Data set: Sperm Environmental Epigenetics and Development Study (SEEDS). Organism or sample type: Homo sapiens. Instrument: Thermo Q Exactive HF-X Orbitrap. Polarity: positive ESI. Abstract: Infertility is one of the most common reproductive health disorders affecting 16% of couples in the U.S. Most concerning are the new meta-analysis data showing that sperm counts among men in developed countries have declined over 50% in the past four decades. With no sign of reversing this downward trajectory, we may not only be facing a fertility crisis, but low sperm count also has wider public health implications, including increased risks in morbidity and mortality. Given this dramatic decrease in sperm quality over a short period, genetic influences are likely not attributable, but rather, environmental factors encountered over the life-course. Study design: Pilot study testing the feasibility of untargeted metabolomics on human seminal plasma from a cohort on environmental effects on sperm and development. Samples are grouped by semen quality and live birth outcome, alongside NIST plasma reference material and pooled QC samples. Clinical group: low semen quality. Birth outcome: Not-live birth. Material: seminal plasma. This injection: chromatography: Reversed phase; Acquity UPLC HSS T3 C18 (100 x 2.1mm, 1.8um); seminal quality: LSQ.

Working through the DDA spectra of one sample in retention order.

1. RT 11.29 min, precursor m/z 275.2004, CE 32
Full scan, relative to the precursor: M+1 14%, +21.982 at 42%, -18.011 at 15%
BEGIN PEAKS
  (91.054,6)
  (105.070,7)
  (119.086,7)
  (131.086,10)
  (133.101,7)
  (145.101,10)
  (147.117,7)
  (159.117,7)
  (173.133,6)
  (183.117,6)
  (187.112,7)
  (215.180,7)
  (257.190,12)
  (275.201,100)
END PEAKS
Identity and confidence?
The ion is C18H27O2+. May be an in-source fragment.
Peak formulas, by exact mass: m/z 275.201 precursor; m/z 257.190 C18H25O+ (loss of H2O); m/z 215.180 C16H23+ (loss of C2H4O2); m/z 187.112 C13H15O+ (loss of C5H12O); m/z 173.133 C13H17+; m/z 159.117 C12H15+; m/z 147.117 C11H15+; m/z 145.101 C11H13+; m/z 133.101 C10H13+; m/z 131.086 C10H11+; m/z 119.086 C9H11+; m/z 105.070 C8H9+; m/z 91.054 C7H7+

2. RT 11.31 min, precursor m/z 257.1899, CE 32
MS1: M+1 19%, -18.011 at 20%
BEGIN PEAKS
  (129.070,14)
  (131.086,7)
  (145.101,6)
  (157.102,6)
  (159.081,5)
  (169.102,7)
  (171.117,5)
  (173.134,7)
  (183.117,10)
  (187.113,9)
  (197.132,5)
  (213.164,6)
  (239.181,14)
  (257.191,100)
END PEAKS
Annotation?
The ion is C18H25O+.
Peak formulas, by exact mass: m/z 257.191 precursor; m/z 213.164 C16H21+ (loss of C2H4O); m/z 197.132 C15H17+ (loss of C3H8O); m/z 187.113 C13H15O+ (loss of C5H10); m/z 183.117 C14H15+ (loss of C4H10O); m/z 173.134 C13H17+ (loss of C5H8O); m/z 171.117 C13H15+ (loss of C5H10O); m/z 169.102 C13H13+ (loss of C5H12O); m/z 159.081 C11H11O+ (loss of C7H14); m/z 157.102 C12H13+; m/z 145.101 C11H13+; m/z 131.086 C10H11+; m/z 129.070 C10H9+

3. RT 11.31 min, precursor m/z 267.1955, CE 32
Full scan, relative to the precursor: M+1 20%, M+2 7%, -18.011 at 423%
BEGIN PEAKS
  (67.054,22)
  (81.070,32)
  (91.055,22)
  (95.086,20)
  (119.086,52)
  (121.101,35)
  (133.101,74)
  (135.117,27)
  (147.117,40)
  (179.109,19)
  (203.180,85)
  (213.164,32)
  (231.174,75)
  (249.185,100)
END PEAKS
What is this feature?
Unknown.

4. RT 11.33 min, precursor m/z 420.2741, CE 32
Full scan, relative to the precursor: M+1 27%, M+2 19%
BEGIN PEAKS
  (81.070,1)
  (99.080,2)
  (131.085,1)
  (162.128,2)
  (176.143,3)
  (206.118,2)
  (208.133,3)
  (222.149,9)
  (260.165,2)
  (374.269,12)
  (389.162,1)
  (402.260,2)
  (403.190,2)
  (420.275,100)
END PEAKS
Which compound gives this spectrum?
C24H38NO5+; most likely C24H37NO5 as [M+H]+. No structure assigned.
Peak formulas, by exact mass: m/z 420.275 precursor; m/z 374.269 C23H36NO3+ (loss of CH2O2); m/z 260.165 C16H22NO2+; m/z 222.149 C13H20NO2+; m/z 208.133 C12H18NO2+; m/z 206.118 C12H16NO2+; m/z 176.143 C12H18N+; m/z 162.128 C11H16N+; m/z 131.085 C10H11+; m/z 99.080 C6H11O+; m/z 81.070 C6H9+

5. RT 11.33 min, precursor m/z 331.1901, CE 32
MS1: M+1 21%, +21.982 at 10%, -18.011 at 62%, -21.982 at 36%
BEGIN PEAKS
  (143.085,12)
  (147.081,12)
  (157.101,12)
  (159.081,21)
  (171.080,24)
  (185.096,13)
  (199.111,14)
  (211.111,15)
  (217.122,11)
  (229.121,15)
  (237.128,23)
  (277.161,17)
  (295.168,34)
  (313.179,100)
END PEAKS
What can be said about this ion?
Level 3: related to the [M+H-2H2O]+ ion of Prostaglandin E2, CCCCCC(O)C=CC1C(O)CC(=O)C1CC=CCCCC(=O)O, with +O -H2 (+13.9793 Da). That gives C20H27O4+. The scaffold is a hypothesis.
Peak formulas, by exact mass: m/z 313.179 C20H25O3+ (loss of H2O); m/z 295.168 C20H23O2+ (loss of 2 H2O); m/z 211.111 C15H15O+; m/z 185.096 C13H13O+; m/z 171.080 C12H11O+; m/z 159.081 C11H11O+; m/z 157.101 C12H13+; m/z 147.081 C10H11O+; m/z 143.085 C11H11+

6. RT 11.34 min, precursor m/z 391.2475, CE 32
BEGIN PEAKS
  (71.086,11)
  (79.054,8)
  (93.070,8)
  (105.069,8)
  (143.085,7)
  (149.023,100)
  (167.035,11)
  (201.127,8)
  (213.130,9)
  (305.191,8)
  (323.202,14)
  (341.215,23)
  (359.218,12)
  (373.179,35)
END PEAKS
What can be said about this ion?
The ion is C23H35O5+.
Peak formulas, by exact mass: m/z 323.202 C22H27O2+ (loss of CH8O3); m/z 305.191 C22H25O+ (loss of CH10O4); m/z 201.127 C14H17O+; m/z 167.035 C8H7O4+; m/z 149.023 C8H5O3+; m/z 143.085 C11H11+; m/z 93.070 C7H9+; m/z 79.054 C6H7+; m/z 71.086 C5H11+

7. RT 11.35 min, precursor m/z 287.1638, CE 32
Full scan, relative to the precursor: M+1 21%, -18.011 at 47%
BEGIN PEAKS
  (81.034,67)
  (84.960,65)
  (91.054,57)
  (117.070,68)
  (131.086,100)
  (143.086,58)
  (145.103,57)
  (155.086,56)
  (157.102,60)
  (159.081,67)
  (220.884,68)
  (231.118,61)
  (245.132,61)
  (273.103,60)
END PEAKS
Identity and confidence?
The ion is C18H23O3+.
Peak formulas, by exact mass: m/z 159.081 C11H11O+; m/z 157.102 C12H13+; m/z 155.086 C12H11+; m/z 143.086 C11H11+; m/z 131.086 C10H11+; m/z 117.070 C9H9+; m/z 91.054 C7H7+; m/z 81.034 C5H5O+

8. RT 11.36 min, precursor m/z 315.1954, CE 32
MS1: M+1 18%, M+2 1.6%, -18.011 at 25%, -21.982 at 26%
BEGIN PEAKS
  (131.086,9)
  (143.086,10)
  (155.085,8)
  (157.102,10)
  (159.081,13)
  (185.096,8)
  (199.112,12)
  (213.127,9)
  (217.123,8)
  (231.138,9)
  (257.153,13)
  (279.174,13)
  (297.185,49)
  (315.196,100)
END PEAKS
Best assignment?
The ion is C20H27O3+.
Peak formulas, by exact mass: m/z 315.196 precursor; m/z 297.185 C20H25O2+ (loss of H2O); m/z 279.174 C20H23O+ (loss of 2 H2O); m/z 257.153 C17H21O2+ (loss of C3H6O); m/z 231.138 C15H19O2+ (loss of C5H8O); m/z 217.123 C14H17O2+ (loss of C6H10O); m/z 213.127 C15H17O+; m/z 199.112 C14H15O+; m/z 185.096 C13H13O+; m/z 159.081 C11H11O+; m/z 157.102 C12H13+; m/z 155.085 C12H11+; m/z 143.086 C11H11+; m/z 131.086 C10H11+
